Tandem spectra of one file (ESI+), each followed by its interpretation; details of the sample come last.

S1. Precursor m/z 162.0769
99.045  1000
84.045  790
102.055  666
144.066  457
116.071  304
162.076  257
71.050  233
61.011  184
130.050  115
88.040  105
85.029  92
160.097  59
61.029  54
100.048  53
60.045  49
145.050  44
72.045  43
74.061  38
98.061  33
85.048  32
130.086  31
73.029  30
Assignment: Composition C6H12NO4+; not identified further. Eluted at 59 s.
Peak formulas, by exact mass: 60.045 = C2H6NO+ | 61.029 = C2H5O2+ | 71.050 = C4H7O+ | 72.045 = C3H6NO+ | 84.045 = C4H6NO+ | 85.029 = C4H5O2+ | 88.040 = C3H6NO2+ | 99.045 = C5H7O2+ | 102.055 = C4H8NO2+ | 116.071 = C5H10NO2+ | 130.050 = C5H8NO3+ | 144.066 = C6H10NO3+ | 145.050 = C6H9O4+ | 162.076 = C6H12NO4+ (precursor)

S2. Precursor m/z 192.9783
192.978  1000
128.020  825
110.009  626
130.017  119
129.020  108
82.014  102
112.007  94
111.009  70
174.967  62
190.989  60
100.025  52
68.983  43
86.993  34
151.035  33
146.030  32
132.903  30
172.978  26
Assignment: Not annotated. Eluted at 49 s.

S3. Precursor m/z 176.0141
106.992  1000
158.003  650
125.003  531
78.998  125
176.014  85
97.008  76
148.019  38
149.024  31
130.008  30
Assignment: Not annotated. Eluted at 47 s.

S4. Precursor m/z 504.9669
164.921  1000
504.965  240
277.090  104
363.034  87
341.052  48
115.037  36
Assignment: Not annotated. Eluted at 57 s.

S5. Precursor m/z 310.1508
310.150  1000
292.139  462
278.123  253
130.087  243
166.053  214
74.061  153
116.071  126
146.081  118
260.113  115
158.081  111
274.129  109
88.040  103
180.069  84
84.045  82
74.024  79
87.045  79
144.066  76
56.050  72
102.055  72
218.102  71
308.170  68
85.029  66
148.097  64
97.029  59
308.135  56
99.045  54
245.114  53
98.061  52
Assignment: Likely formula C12H23NO8 ([M+H]+, ion C12H24NO8+). Eluted at 60 s.
Peak formulas, by exact mass: 56.050 = C3H6N+ | 74.024 = C2H4NO2+ | 74.061 = C3H8NO+ | 84.045 = C4H6NO+ | 85.029 = C4H5O2+ | 87.045 = C4H7O2+ | 88.040 = C3H6NO2+ | 97.029 = C5H5O2+ | 98.061 = C5H8NO+ | 99.045 = C5H7O2+ | 102.055 = C4H8NO2+ | 116.071 = C5H10NO2+ | 130.087 = C6H12NO2+ | 144.066 = C6H10NO3+ | 146.081 = C6H12NO3+ | 148.097 = C6H14NO3+ | 158.081 = C7H12NO3+ | 218.102 = C9H16NO5+ | 260.113 = C11H18NO6+ | 274.129 = C12H20NO6+ | 278.123 = C11H20NO7+ | 292.139 = C12H22NO7+ | 310.150 = C12H24NO8+ (precursor)

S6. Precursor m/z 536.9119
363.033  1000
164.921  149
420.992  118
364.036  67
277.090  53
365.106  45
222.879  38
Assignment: No confident match or formula. Eluted at 56 s.

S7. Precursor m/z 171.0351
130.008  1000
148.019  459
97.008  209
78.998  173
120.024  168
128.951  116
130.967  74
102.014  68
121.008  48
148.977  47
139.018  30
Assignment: Not annotated. Eluted at 47 s.

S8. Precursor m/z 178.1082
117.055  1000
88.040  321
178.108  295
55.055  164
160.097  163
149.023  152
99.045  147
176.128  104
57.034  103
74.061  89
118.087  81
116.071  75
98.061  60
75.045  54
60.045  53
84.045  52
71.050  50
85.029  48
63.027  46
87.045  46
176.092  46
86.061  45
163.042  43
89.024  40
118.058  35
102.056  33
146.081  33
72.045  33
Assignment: Likely formula C7H15NO4 ([M+H]+, ion C7H16NO4+). Eluted at 57 s.
Peak formulas, by exact mass: 55.055 = C4H7+ | 57.034 = C3H5O+ | 60.045 = C2H6NO+ | 71.050 = C4H7O+ | 74.061 = C3H8NO+ | 75.045 = C3H7O2+ | 84.045 = C4H6NO+ | 85.029 = C4H5O2+ | 86.061 = C4H8NO+ | 87.045 = C4H7O2+ | 88.040 = C3H6NO2+ | 98.061 = C5H8NO+ | 99.045 = C5H7O2+ | 116.071 = C5H10NO2+ | 117.055 = C5H9O3+ | 118.087 = C5H12NO2+ | 160.097 = C7H14NO3+ | 178.108 = C7H16NO4+ (precursor)

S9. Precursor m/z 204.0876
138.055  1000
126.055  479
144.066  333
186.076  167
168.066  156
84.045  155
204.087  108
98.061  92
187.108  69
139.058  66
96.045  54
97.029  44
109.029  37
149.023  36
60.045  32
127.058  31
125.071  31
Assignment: Composition C8H14NO5+; not identified further. Possibly formed in the source. Eluted at 57 s.
Peak formulas, by exact mass: 84.045 = C4H6NO+ | 96.045 = C5H6NO+ | 97.029 = C5H5O2+ | 98.061 = C5H8NO+ | 126.055 = C6H8NO2+ | 138.055 = C7H8NO2+ | 144.066 = C6H10NO3+ | 168.066 = C8H10NO3+ | 186.076 = C8H12NO4+ | 204.087 = C8H14NO5+ (precursor)

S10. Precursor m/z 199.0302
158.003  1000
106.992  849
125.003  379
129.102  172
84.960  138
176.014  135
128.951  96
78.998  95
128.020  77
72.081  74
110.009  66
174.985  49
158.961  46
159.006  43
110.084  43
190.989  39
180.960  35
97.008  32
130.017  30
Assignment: Unknown. Eluted at 52 s.

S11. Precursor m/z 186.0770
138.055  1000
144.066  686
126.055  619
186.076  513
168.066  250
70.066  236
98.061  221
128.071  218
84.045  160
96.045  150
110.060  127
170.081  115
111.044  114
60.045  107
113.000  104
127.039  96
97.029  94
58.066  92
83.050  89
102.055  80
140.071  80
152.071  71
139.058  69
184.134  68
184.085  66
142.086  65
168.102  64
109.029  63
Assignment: Composition C8H12NO4+; not identified further. Possibly formed in the source. Eluted at 59 s.
Peak formulas, by exact mass: 58.066 = C3H8N+ | 60.045 = C2H6NO+ | 70.066 = C4H8N+ | 83.050 = C5H7O+ | 84.045 = C4H6NO+ | 96.045 = C5H6NO+ | 97.029 = C5H5O2+ | 98.061 = C5H8NO+ | 102.055 = C4H8NO2+ | 109.029 = C6H5O2+ | 110.060 = C6H8NO+ | 111.044 = C6H7O2+ | 126.055 = C6H8NO2+ | 127.039 = C6H7O3+ | 128.071 = C6H10NO2+ | 138.055 = C7H8NO2+ | 140.071 = C7H10NO2+ | 142.086 = C7H12NO2+ | 144.066 = C6H10NO3+ | 168.066 = C8H10NO3+ | 186.076 = C8H12NO4+ (precursor)

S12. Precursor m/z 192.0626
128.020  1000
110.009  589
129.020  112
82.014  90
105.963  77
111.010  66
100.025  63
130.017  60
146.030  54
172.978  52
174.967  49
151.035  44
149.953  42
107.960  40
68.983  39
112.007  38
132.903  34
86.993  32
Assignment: No confident match or formula. Eluted at 52 s.

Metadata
Listed for the study as a whole: Synechococcus, environmental samples
Mass spectrometer: Q Exactive HF-X
Preparation in this study: Solid-phase extracted (PPL) marine DOM samples; LC-MS/MS on Q Exactive HF-X, positive ionisation, MS2 acquisition.
Sample: method: positive mode, MS2, Q Exactive HF-X
Title: DOM Interlab-LCMS 2021 - lab 18
